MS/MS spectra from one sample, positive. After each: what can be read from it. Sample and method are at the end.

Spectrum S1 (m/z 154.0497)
++++ [>50%]: [108.044 [C6H6NO+ (loss of CH2O2)] 136.039 [C7H6NO2+ (loss of H2O)]]
++ [5-20%]: [109.048 137.041]
+ [<5%]: [154.049 [precursor]]
Annotation: Composition C7H8NO3+; not identified further. RT = 0.5 min

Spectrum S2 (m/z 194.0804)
++++ [>50%]: [120.080 [C8H10N+ (loss of C2H2O3)] 136.039 [C7H6NO2+ (loss of C3H6O)] 148.076 [C9H10NO+ (loss of CH2O2)] 176.069 [C10H10NO2+ (loss of H2O)]]
+++ [20-50%]: [107.074 108.044 [C6H6NO+ (loss of C4H6O2)] 120.045 130.064 [C9H8N+ (loss of CH2O2 + H2O)] 150.090 [C9H12NO+ (loss of CO2)] 177.065]
++ [5-20%]: [91.056 94.055 96.045 [C5H6NO+ (loss of C5H6O2)] 103.054 [C8H7+ (loss of C2H5NO3)] 104.052 105.059 109.052 121.084 123.072 129.105 133.049 134.024 [C7H4NO2+ (loss of C3H8O)] 134.096 135.047 139.067 148.036 149.075 151.117 154.048 [C7H8NO3+ (loss of C3H4)] 159.101 163.114 164.034 [C8H6NO3+ (loss of C2H6)] 165.063 177.101 178.035 192.056]
Annotation: C10H12NO3+; most likely C10H11NO3 as [M+H]+. No structure assigned. RT = 0.6 min

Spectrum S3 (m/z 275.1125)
++++ [>50%]: [123.078 257.102 [C13H13N4O2+ (loss of H2O)]]
+++ [20-50%]: [122.071 [C6H8N3+] 136.039 [C7H6NO2+]]
++ [5-20%]: [110.070 [C5H8N3+] 124.084 136.076 [C8H10NO+] 157.133 188.075 199.049 [C11H7N2O2+ (loss of C2H8N2O)] 212.080 [C12H10N3O+ (loss of CH5NO2)] 214.097 [C12H12N3O+ (loss of CH3NO2)] 215.093 229.109 [C12H13N4O+ (loss of CH2O2)] 231.074 [C12H11N2O3+ (loss of CH4N2)] 240.076 [C13H10N3O2+ (loss of H2O + NH3)] 258.044 258.105 259.097 275.111 [precursor]]
+ [<5%]: [95.062 108.044 [C6H6NO+] 120.042 137.044 148.052 158.060 [C10H8NO+] 228.084]
Annotation: C13H15N4O3+; most likely C13H14N4O3 as [M+H]+. No structure assigned. Class: Benzene and substituted derivatives. RT = 0.6 min

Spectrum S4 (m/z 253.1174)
++++ [>50%]: [218.080 [C12H12NO3+ (loss of H2O + NH3)]]
+++ [20-50%]: [136.039 [C7H6NO2+] 236.091 [C12H14NO4+ (loss of NH3)]]
++ [5-20%]: [100.077 108.045 132.041 134.024 [C7H4NO2+] 137.043 152.034 [C7H6NO3+] 219.084]
+ [<5%]: [237.094]
Annotation: C12H17N2O4+; most likely C12H16N2O4 as [M+H]+. No structure assigned. RT = 0.7 min.
Chance of each structure for C12H16N2O4 [M+H]+: 5-(5-aminopentanoylamino)-2-hydroxybenzoic acid, NCCCCC(=O)Nc1ccc(O)c(C(=O)O)c1 50% | 5-(4-aminopentanoylamino)-2-hydroxybenzoic acid, CC(N)CCC(=O)Nc1ccc(O)c(C(=O)O)c1 4% | something else 46%

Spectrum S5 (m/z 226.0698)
++++ [>50%]: [135.031]
+++ [20-50%]: [153.041 162.054 [C9H8NO2+ (loss of CH2O2 + H2O)]]
++ [5-20%]: [106.065 [C7H8N+] 107.036 108.042 110.064 126.054 [C6H8NO2+] 127.038 [C6H7O3+ (loss of C4H5NO2)] 134.059 [C8H8NO+ (loss of C2H4O4)] 136.035 148.038 [C8H6NO2+ (loss of C2H6O3)] 163.056 180.064 [C9H10NO3+ (loss of CH2O2)] 190.086 207.109]
+ [<5%]: [103.055 [C8H7+] 105.068 154.045]
Annotation: C10H12NO5+; most likely C10H11NO5 as [M+H]+. No structure assigned. RT = 0.7 min.
Chance of each structure for C10H11NO5 [M+H]+: CC(Nc1c(O)cccc1C(=O)O)C(=O)O 18% | CC(Nc1cc(C(=O)O)ccc1O)C(=O)O 8% | 5-[[(1S)-1-carboxyethyl]amino]-2-hydroxybenzoic acid, CC(Nc1ccc(O)c(C(=O)O)c1)C(=O)O 5% | something else 69%

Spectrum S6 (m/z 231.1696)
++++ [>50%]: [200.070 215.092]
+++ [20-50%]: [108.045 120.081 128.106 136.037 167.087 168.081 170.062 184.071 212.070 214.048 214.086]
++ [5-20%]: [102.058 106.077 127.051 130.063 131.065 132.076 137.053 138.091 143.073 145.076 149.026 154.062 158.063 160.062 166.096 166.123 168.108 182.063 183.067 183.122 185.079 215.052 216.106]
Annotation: No annotation. RT = 0.7 min

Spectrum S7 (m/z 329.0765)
++++ [>50%]: [293.055 [C16H9N2O4+ (loss of 2 H2O)]]
+++ [20-50%]: [249.065 [C15H9N2O2+ (loss of CH4O4)] 294.059 311.065 [C16H11N2O5+ (loss of H2O)]]
++ [5-20%]: [265.059 [C15H9N2O3+ (loss of CH2O2 + H2O)] 312.069]
+ [<5%]: [237.062]
Annotation: C16H13N2O6+; most likely C16H12N2O6 as [M+H]+. No structure assigned. RT = 0.8 min.
Chance of each structure for C16H12N2O6 [M+H]+: Actinocin, Cc1c2oc3c(C)ccc(C(=O)O)c3nc-2c(C(=O)O)c(N)c1=O 11% | something else 89%

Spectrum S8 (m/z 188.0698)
++++ [>50%]: [118.065 [C8H8N+ (loss of C3H2O2)] 143.070]
+++ [20-50%]: [115.054 [C9H7+ (loss of C2H3NO2)] 116.051 117.060 142.065 [C10H8N+ (loss of CH2O2)] 142.082 144.042 [C9H6NO+ (loss of C2H4O)] 144.079 [C10H10N+ (loss of CO2)] 146.061 162.053 [C9H8NO2+ (loss of C2H2)] 170.059 [C11H8NO+ (loss of H2O)] 172.038 [C10H6NO2+ (loss of CH4)]]
++ [5-20%]: [90.975 91.055 [C7H7+ (loss of C4H3NO2)] 96.072 97.967 118.026 122.097 128.049 [C9H6N+ (loss of C2H4O2)] 130.072 132.044 [C8H6NO+ (loss of C3H4O)] 136.057 136.972 140.075 145.089 147.064 148.040 155.057 160.077 162.088 171.064 172.082 186.082 186.146 188.070 [precursor]]
Annotation: Composition C11H10NO2+; not identified further. RT = 0.9 min

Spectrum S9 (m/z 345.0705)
++++ [>50%]: [263.045 291.039 309.049 [C16H9N2O5+ (loss of 2 H2O)] 327.060 [C16H11N2O6+ (loss of H2O)]]
+++ [20-50%]: [310.053]
++ [5-20%]: [126.056 129.103 138.090 148.039 [C8H6NO2+] 151.061 156.101 166.049 [C8H8NO3+] 167.083 179.064 183.111 195.075 201.123 207.058 219.058 225.101 230.090 235.050 236.055 [C11H10NO5+] 247.049 252.054 264.047 265.056 284.110 285.133 292.045 303.121 307.073 311.063 327.114 328.059 343.181]
Annotation: C16H13N2O7+; most likely C16H12N2O7 as [M+H]+. No structure assigned. RT = 1.0 min

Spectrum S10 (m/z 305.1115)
++++ [>50%]: [134.060 [C8H8NO+] 152.070 [C8H10NO2+]]
++ [5-20%]: [124.074 [C7H10NO+] 135.062 153.073]
Annotation: C15H17N2O5+; most likely C15H16N2O5 as [M+H]+. No structure assigned. Class: Pyridines and derivatives. RT = 1.4 min

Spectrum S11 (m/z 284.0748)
++++ [>50%]: [135.031 153.040 165.053 [C9H9O3+] 202.049 [C11H8NO3+ (loss of CH6O4)] 220.058 [C11H10NO4+ (loss of CH2O2 + H2O)] 248.051 268.096]
+++ [20-50%]: [100.072 121.062 132.042 136.034 146.058 [C9H8NO+] 166.051 174.052 178.049 [C9H8NO3+] 183.113 203.051 238.066]
++ [5-20%]: [107.035 110.071 118.063 123.044 [C7H7O2+] 130.066 [C9H8N+] 134.026 146.091 148.044 160.036 176.072 176.105 180.105 192.062 205.093 222.053 249.053 265.111 269.083]
Annotation: Composition C12H14NO7+; not identified further. RT = 1.4 min.
Chance of each structure for C12H13NO7 [M+H]+: O=C(O)CCC(Nc1cc(C(=O)O)ccc1O)C(=O)O 33% | something else 67%

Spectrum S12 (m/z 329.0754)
++++ [>50%]: [293.054 [C16H9N2O4+ (loss of 2 H2O)]]
+++ [20-50%]: [249.064 [C15H9N2O2+ (loss of CH4O4)] 265.059 [C15H9N2O3+ (loss of CH2O2 + H2O)] 311.064 [C16H11N2O5+ (loss of H2O)]]
++ [5-20%]: [294.057 312.066]
Annotation: C16H13N2O6+; most likely C16H12N2O6 as [M+H]+. No structure assigned. RT = 1.4 min.
Chance of each structure for C16H12N2O6 [M+H]+: Actinocin, Cc1c2oc3c(C)ccc(C(=O)O)c3nc-2c(C(=O)O)c(N)c1=O 11% | something else 89%

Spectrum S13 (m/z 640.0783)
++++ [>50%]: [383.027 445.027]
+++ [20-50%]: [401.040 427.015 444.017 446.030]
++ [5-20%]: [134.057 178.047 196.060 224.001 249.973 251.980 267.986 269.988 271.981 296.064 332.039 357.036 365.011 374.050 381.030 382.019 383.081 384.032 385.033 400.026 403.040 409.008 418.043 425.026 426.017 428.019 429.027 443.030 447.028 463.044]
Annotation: Unassigned. RT = 1.5 min

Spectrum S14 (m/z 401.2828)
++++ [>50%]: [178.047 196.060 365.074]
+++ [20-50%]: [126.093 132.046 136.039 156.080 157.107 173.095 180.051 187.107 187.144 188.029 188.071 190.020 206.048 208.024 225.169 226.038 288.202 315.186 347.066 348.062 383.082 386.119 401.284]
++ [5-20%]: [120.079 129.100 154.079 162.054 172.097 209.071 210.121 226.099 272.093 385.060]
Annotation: No confident match or formula. RT = 1.7 min

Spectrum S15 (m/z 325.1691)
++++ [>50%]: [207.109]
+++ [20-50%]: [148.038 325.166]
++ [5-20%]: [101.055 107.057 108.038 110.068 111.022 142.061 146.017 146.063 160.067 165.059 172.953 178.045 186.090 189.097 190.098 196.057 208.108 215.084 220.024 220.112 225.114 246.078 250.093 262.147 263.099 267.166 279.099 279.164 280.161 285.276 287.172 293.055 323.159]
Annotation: Not annotated. RT = 2.3 min

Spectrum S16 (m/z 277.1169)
++++ [>50%]: [259.106 [C14H15N2O3+ (loss of H2O)]]
++ [5-20%]: [96.081 [C6H10N+] 108.044 [C6H6NO+] 129.102 [C6H13N2O+] 132.085 134.060 [C8H8NO+] 136.040 [C7H6NO2+] 146.061 147.089 [C9H11N2+] 147.112 148.060 [C5H10NO4+] 161.068 163.039 [C9H7O3+] 165.066 [C8H9N2O2+] 174.068 184.073 [C12H10NO+ (loss of C2H7NO3)] 187.116 202.071 203.112 214.076 215.115 [C13H15N2O+ (loss of CH2O3)] 217.060 [C11H9N2O3+ (loss of C3H8O)] 217.096 [C12H13N2O2+ (loss of C2H4O2)] 219.065 [C12H11O4+ (loss of C2H6N2)] 231.112 [C13H15N2O2+ (loss of CH2O2)] 232.110 257.088 260.107 277.118 [precursor]]
+ [<5%]: [146.099 149.025 160.076 189.067 201.107 204.116 261.015]
Annotation: C14H17N2O4+; most likely C14H16N2O4 as [M+H]+. No structure assigned. RT = 2.5 min

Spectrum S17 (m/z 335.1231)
++++ [>50%]: [300.086 [C16H14NO5+ (loss of H2O + NH3)] 317.111 [C16H17N2O5+ (loss of H2O)]]
+++ [20-50%]: [136.038 [C7H6NO2+] 164.069 [C9H10NO2+] 299.101 [C16H15N2O4+ (loss of 2 H2O)] 318.100 335.120 [precursor]]
++ [5-20%]: [120.079 [C8H10N+] 122.060 [C7H8NO+] 136.075 [C8H10NO+] 137.062 146.023 182.081 [C9H12NO3+] 183.088 184.079 212.070 [C13H10NO2+] 240.066 [C14H10NO3+ (loss of C2H9NO3)] 244.081 [C10H14NO6+ (loss of C6H5N)] 254.079 [C15H12NO3+ (loss of CH7NO3)] 258.071 282.069 301.089 319.100]
+ [<5%]: [124.074 [C7H10NO+] 162.052 181.093 229.157]
Annotation: Composition C16H19N2O6+; not identified further. RT = 2.6 min

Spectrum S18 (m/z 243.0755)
++++ [>50%]: [197.070 [C12H9N2O+ (loss of CH2O2)] 215.080 [C12H11N2O2+ (loss of CO)]]
+++ [20-50%]: [170.059 [C11H8NO+ (loss of C2H3NO2)]]
++ [5-20%]: [142.063 [C10H8N+] 144.043 [C9H6NO+ (loss of C4H5NO2)] 169.077 179.061 198.074 216.085 225.061]
Annotation: C13H11N2O3+; most likely C13H10N2O3 as [M+H]+. No structure assigned. RT = 2.6 min.
Chance of each structure for C13H10N2O3 [M+H]+: Cc1nc(C(=O)O)cc2c1[nH]c1ccc(O)cc12 (in silico) 8% | 5-(6-hydroxy-1H-indol-3-yl)-1H-pyrrole-2-carboxylic acid, O=C(O)c1ccc(-c2c[nH]c3cc(O)ccc23)[nH]1 4% | Cc1nc(C(=O)O)cc2c1[nH]c1cc(O)ccc12 (in silico) 3% | 5-(4-hydroxy-1H-indol-3-yl)-1H-pyrrole-2-carboxylic acid, O=C(O)c1ccc(-c2c[nH]c3cccc(O)c23)[nH]1 3% | something else 82%

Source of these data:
Organism: Homo sapiens
Mass spectrometer: maXis
Study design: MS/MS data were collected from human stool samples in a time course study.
Material: stool
Method: maXis instrument, MS/MS
Project: Human Stool Study from Human Stool
Keywords: Human, Time Course, Stool
Repository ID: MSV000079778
